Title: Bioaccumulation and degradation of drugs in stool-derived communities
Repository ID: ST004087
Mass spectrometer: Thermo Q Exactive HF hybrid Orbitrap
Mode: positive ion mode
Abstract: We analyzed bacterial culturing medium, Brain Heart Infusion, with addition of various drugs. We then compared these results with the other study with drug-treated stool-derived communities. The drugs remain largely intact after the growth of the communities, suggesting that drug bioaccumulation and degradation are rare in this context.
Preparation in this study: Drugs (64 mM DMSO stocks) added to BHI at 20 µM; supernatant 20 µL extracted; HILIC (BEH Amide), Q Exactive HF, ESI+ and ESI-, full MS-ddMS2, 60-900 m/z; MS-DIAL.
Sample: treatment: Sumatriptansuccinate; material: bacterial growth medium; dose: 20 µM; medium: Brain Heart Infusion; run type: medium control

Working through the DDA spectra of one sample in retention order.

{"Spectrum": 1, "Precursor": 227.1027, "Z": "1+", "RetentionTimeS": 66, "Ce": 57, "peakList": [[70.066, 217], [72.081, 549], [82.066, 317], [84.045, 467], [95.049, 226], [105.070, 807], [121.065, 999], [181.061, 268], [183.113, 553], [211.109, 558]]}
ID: Composition C10H15N2O4+; not identified further.
Peak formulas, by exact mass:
  183.113: C9H15N2O2+ (loss of CO2)
  181.061: C8H9N2O3+ (loss of C2H6O)
  121.065: C8H9O+
  105.070: C8H9+
  95.049: C6H7O+
  84.045: C4H6NO+
  82.066: C5H8N+
  72.081: C4H10N+
  70.066: C4H8N+

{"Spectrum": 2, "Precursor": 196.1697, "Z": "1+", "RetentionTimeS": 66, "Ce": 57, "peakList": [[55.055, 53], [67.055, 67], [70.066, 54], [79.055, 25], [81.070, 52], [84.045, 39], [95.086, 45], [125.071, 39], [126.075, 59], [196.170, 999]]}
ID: Composition C12H22NO+; not identified further.
Peak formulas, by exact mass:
  196.170: precursor
  95.086: C7H11+
  84.045: C4H6NO+
  81.070: C6H9+
  79.055: C6H7+
  70.066: C4H8N+
  67.055: C5H7+
  55.055: C4H7+

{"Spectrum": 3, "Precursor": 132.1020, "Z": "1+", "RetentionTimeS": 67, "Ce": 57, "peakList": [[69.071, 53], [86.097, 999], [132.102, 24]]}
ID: Composition C6H14NO2+; not identified further. Class: Carboxylic acids and derivatives. May be an in-source fragment.
Peak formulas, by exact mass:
  132.102: precursor
  86.097: C5H12N+ (loss of CH2O2)
  69.071: C5H9+ (loss of CH5NO2)
